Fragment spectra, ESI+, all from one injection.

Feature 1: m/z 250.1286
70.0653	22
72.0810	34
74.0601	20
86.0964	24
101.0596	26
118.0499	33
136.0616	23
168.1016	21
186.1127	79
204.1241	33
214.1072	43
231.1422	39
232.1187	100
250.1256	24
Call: Likely formula C10H19NO6 ([M+H]+, ion C10H20NO6+). Confidence 0.85. Eluted at 0.3 min.
Candidates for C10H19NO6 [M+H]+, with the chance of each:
CC(C)C(NCC(=O)C(O)C(O)CO)C(=O)O 20%
CC(C)C(NCC1(O)OCC(O)C1O)C(=O)O (in silico) 6%
not listed 74%

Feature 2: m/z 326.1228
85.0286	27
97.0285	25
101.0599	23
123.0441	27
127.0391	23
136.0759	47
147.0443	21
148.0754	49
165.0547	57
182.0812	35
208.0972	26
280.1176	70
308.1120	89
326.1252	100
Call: Best ion formula, uncertain: C15H20NO7+. Confidence 0.89. Eluted at 0.4 min.
Candidates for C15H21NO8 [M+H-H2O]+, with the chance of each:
N-Fructosyl tyrosine, O=C(O)C(Cc1ccc(O)cc1)NCC1(O)OC(CO)C(O)C1O 10%
O=C(O)C(Cc1ccc(O)cc1)NC1(CO)OC(CO)C(O)C1O 6%
N-(1-deoxy-fructopyranos-1-yl)-tyrosine betaine, O=C(O)C(Cc1ccc(O)cc1)NCC1(O)OCC(O)C(O)C1O 4%
not listed 80%

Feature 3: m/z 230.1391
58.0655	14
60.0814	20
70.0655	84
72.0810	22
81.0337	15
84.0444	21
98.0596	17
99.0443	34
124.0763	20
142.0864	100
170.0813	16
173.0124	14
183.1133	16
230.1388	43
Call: The ion is C11H20NO4+. Confidence 0.99. Eluted at 0.4 min.

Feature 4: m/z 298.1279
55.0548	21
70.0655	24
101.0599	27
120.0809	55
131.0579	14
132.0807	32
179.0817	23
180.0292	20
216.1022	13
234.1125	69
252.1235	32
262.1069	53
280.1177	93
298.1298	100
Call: Main product ions: 280.1177 C14H18NO5+, 262.1069 C14H16NO4+, 234.1125 C13H16NO3+, 120.0809 C8H10N+. Likely formula C14H19NO6 ([M+H]+, ion C14H20NO6+). Class: Carboxylic acids and derivatives. Confidence 0.89. Eluted at 0.5 min.
Candidates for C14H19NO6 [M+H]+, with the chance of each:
O=C(O)C(Cc1ccccc1)NCC1(O)OCC(O)C1O 24%
O=C(O)C(Cc1ccccc1)NCC(=O)C(O)C(O)CO 19%
not listed 57%

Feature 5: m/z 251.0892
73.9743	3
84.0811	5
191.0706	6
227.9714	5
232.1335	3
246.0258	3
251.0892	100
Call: Unknown. Eluted at 1.0 min.

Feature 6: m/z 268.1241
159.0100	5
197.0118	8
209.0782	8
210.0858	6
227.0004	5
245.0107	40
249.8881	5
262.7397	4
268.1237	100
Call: No confident match or formula. Eluted at 1.1 min.

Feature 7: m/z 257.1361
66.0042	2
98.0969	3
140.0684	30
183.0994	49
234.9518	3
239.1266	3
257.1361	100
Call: Likely formula C11H22O5 ([M+Na]+, ion C11H22NaO5+). Confidence 0.92. Eluted at 1.7 min.

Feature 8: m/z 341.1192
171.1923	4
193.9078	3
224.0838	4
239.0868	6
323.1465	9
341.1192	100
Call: No annotation. Eluted at 1.7 min.

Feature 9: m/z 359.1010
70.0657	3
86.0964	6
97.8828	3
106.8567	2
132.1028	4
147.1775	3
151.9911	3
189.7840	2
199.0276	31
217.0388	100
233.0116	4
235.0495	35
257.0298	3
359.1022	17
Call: Not annotated. Eluted at 1.9 min.

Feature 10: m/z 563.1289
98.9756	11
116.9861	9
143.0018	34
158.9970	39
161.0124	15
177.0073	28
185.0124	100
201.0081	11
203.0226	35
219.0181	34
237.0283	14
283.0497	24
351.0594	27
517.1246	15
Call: No annotation. Eluted at 2.0 min.

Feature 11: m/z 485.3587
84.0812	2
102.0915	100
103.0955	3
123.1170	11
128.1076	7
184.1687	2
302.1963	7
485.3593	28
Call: Likely formula C26H48N2O6 ([M+H]+, ion C26H49N2O6+). Confidence 0.98. Eluted at 2.1 min.
Candidates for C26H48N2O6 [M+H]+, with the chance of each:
CC1(C)CC(OC(=O)CCC(=O)OC2CC(C)(C)N(CCO)C(C)(C)C2)CC(C)(C)N1CCO 56%
CCON1C(C)(C)CC(OC(=O)CCC(=O)OC2CC(C)(C)N(OCC)C(C)(C)C2)CC1(C)C 4%
not listed 40%

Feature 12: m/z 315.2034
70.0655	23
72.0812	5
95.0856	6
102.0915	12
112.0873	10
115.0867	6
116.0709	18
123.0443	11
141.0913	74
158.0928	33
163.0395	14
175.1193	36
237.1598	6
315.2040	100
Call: Fragments: 175.1193 C6H15N4O2+, 158.0928 C6H12N3O2+, 141.0913 C8H13O2+, 70.0655 C4H8N+. Likely formula C14H26N4O4 ([M+H]+, ion C14H27N4O4+). Confidence 0.95. Eluted at 2.3 min.
Candidates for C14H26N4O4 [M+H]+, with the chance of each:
CCCCC(=O)CCC(=O)NC(CCCNC(=N)N)C(=O)O (in silico) 17%
not listed 83%

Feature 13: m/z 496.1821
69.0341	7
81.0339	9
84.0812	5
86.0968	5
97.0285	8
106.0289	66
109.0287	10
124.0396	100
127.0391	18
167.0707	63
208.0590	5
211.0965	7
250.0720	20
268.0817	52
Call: Likely formula C23H29NO11 ([M+H]+, ion C23H30NO11+). Confidence 0.97. Eluted at 2.4 min.
Candidates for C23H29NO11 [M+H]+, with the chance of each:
COc1cc(CC(O)CO)cc(OC)c1OC1OC(COC(=O)c2cccnc2)C(O)C(O)C1O (in silico) 13%
not listed 87%

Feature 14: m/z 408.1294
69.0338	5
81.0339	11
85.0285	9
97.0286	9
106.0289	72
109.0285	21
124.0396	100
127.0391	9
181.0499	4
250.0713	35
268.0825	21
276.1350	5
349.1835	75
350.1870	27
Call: Peaks explained: 124.0396 C6H6NO2+, 106.0289 C6H4NO+. Likely formula C19H21NO9 ([M+H]+, ion C19H22NO9+). Class: Organooxygen compounds. Confidence 0.97. Eluted at 2.5 min.
Candidates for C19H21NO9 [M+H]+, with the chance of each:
COc1cc(O)ccc1OC1OC(COC(=O)c2cccnc2)C(O)C(O)C1O (in silico) 9%
COc1cc(OC2OC(COC(=O)c3cccnc3)C(O)C(O)C2O)ccc1O (in silico) 3%
not listed 88%

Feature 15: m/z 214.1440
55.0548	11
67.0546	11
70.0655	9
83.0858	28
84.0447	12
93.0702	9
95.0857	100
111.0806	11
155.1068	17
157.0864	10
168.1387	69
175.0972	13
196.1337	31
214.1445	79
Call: Main product ions: 196.1337 C11H18NO2+, 168.1387 C10H18NO+, 95.0857 C7H11+. The ion is C11H20NO3+. Confidence 1.00. Eluted at 2.5 min.

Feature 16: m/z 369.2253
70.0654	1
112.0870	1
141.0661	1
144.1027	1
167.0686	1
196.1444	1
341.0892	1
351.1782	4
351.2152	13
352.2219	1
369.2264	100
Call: Fragments: 351.2152 C18H32NaO5+, 167.0686 C7H12NaO3+. Likely formula C18H34O6 ([M+Na]+, ion C18H34NaO6+). Confidence 0.97. Eluted at 2.6 min.
Candidates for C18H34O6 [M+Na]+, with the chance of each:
Phloionic acid, O=C(O)CCCCCCCC(O)C(O)CCCCCCCC(=O)O 14%
13-(2,3-dihydroxycyclopentyl)-6,7-dihydroxytridecanoic acid, O=C(O)CCCCC(O)C(O)CCCCCCC1CCC(O)C1O 3%
not listed 83%

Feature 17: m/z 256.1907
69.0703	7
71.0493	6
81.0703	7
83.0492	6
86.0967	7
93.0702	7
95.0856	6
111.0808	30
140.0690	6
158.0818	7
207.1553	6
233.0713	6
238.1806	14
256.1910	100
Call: Assigned ions: 238.1806 C14H24NO2+, 158.0818 C7H12NO3+, 111.0808 C7H11O+, 93.0702 C7H9+. The ion is C14H26NO3+. Confidence 0.98. Eluted at 2.7 min.

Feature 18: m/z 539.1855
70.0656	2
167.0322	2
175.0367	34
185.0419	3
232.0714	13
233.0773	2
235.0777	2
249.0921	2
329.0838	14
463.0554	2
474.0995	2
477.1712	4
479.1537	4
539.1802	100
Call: Unknown. Eluted at 2.7 min.

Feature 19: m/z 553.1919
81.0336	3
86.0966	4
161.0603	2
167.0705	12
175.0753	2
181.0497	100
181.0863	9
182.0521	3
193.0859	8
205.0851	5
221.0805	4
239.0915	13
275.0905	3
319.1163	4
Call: The ion is C26H33O13+. Confidence 0.99. Eluted at 2.7 min.

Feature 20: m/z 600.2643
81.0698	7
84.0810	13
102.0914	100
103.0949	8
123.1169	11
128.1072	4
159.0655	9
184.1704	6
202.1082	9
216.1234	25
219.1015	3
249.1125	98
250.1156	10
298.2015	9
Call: The ion is C28H42NO13+. Confidence 1.00. Eluted at 2.8 min.

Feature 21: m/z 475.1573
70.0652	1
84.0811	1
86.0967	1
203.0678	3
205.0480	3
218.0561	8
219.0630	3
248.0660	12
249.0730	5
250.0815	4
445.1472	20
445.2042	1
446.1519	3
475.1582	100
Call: Likely formula C22H28O10 ([M+Na]+, ion C22H28NaO10+). Confidence 0.96. Eluted at 2.9 min.
Candidates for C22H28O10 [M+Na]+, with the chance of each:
COc1cc(C(O)C(CO)Oc2c(OC)cc(C(=O)CCO)cc2OC)cc(OC)c1O (in silico) 11%
COc1cc(C(O)C(CO)Oc2c(OC)cc(C3OC3CO)cc2OC)cc(OC)c1O (in silico) 3%
not listed 86%

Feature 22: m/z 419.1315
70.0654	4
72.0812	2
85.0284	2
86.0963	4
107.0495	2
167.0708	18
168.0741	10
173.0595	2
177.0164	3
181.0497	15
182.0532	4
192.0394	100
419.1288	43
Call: Likely formula C19H24O9 ([M+Na]+, ion C19H24NaO9+). Confidence 0.96. Eluted at 2.9 min.
Candidates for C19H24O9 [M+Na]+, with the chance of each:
COc1cc(C(O)C(CO)Oc2c(OC)cc(O)cc2OC)cc(OC)c1O (in silico) 21%
not listed 79%

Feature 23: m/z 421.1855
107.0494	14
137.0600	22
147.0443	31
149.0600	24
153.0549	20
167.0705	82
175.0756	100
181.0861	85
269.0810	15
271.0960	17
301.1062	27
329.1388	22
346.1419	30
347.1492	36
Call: Fragments: 181.0861 C10H13O3+, 175.0756 C11H11O2+, 167.0705 C9H11O3+. Likely formula C22H28O8 ([M+H]+, ion C22H29O8+). Confidence 0.84. Eluted at 2.9 min.

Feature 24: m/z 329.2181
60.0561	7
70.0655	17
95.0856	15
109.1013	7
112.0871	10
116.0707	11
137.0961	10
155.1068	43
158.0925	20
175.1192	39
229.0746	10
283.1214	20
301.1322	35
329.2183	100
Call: Peaks explained: 175.1192 C6H15N4O2+, 158.0925 C6H12N3O2+, 155.1068 C9H15O2+, 116.0707 C5H10NO2+, 95.0856 C7H11+, 70.0655 C4H8N+. Likely formula C15H28N4O4 ([M+H]+, ion C15H29N4O4+). Confidence 0.99. Eluted at 3.0 min.

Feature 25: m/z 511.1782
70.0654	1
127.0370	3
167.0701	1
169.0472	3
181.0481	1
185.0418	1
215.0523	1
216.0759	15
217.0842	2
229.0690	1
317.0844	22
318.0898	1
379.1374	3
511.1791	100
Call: Likely formula C22H32O12 ([M+Na]+, ion C22H32NaO12+). Confidence 0.93. Eluted at 3.2 min.
Candidates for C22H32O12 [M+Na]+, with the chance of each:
C=CCc1cc(OC)c(OC2OC(COC3OCC(O)(CO)C3O)C(O)C(O)C2O)c(OC)c1 (in silico) 6%
CC=Cc1cc(OC)c(OC2OC(COC3OCC(O)C(O)C3O)C(O)C(O)C2O)c(OC)c1 4%
not listed 90%

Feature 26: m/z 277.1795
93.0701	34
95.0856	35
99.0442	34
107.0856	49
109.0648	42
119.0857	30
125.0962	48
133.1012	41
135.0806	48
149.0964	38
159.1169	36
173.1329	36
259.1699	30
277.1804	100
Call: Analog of 7alpha-Hydroxydehydrocostus lactone (C=C1CCC2(O)C(=C)C(=O)OC2C2C(=C)CCC12); mass difference +30.0470, +C2H6. That gives C17H24O3 ([M+H]+). The link is tentative. Eluted at 3.3 min.

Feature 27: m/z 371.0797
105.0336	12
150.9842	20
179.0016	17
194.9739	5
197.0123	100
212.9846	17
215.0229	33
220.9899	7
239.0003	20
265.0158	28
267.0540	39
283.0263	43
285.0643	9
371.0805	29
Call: Formula only (level 4): C16H18O8S, [M+H]+. Eluted at 3.4 min.

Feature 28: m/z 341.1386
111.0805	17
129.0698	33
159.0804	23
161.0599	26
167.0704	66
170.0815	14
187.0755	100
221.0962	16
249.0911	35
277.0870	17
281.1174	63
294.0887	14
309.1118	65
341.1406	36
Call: Peaks explained: 309.1118 C19H17O4+, 187.0755 C12H11O2+, 167.0704 C9H11O3+. The ion is C20H21O5+. Confidence 0.98. Eluted at 3.5 min.

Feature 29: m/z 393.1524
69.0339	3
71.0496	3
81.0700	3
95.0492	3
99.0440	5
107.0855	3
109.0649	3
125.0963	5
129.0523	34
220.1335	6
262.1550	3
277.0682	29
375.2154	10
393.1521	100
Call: Likely formula C18H26O8 ([M+Na]+, ion C18H26NaO8+). Confidence 0.91. Eluted at 3.7 min.
Candidates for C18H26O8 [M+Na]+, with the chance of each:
CCOCCOCCOC(=O)c1ccccc1C(=O)OCCOCCO (in silico) 18%
not listed 82%

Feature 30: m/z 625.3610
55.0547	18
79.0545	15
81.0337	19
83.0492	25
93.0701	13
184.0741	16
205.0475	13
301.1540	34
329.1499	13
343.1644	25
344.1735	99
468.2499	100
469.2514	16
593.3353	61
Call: Assigned ions: 593.3353 C33H45N4O6+, 468.2499 C26H34N3O5+, 343.1644 C19H23N2O4+, 301.1540 C17H21N2O3+. Likely formula C34H48N4O7 ([M+H]+, ion C34H49N4O7+). Confidence 0.94. Eluted at 3.8 min.

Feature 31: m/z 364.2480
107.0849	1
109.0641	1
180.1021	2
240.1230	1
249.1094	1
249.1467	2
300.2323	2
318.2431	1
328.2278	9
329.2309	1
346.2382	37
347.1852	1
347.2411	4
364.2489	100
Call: Assigned ions: 346.2382 C21H32NO3+, 328.2278 C21H30NO2+, 300.2323 C20H30NO+, 180.1021 C10H14NO2+. Likely formula C21H33NO4 ([M+H]+, ion C21H34NO4+). Confidence 0.96. Eluted at 3.8 min.
Candidates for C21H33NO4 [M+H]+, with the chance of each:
Cardiopetalidine, CCN1CC2(C)CCC(O)C34C5CC6CCC(O)(C5C6O)C(O)(CC23)C14 6%
O=C(O)C1CCCC2CC3C(C=CC(O)C4CCCCC4)C(O)CC3N21 5%
O=C(O)C1(C2CCCCC2)CCCC2CC3C(C=CCO)C(O)CC3N21 4%
not listed 85%

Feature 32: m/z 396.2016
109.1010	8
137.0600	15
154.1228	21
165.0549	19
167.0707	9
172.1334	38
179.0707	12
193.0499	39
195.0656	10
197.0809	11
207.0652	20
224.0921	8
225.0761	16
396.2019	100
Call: Peaks explained: 193.0499 C10H9O4+, 172.1334 C9H18NO2+. Ion C20H30NO7+; neutral C20H29NO7, RDBE 7; structure open. Eluted at 3.8 min.

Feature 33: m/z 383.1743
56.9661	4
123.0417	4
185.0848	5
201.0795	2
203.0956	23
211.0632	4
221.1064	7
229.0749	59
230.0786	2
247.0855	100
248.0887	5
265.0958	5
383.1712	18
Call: Not annotated. Eluted at 3.9 min.

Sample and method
Organism: Homo sapiens
Acquired on: Q Exactive
Study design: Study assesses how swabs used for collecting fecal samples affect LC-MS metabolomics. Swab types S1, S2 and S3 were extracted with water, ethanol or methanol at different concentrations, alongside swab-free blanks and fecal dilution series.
Sample metadata: swab type: S3; extract: 90% ethanol; method: C18 RP-UHPLC Q Exactive positive; material: feces
Data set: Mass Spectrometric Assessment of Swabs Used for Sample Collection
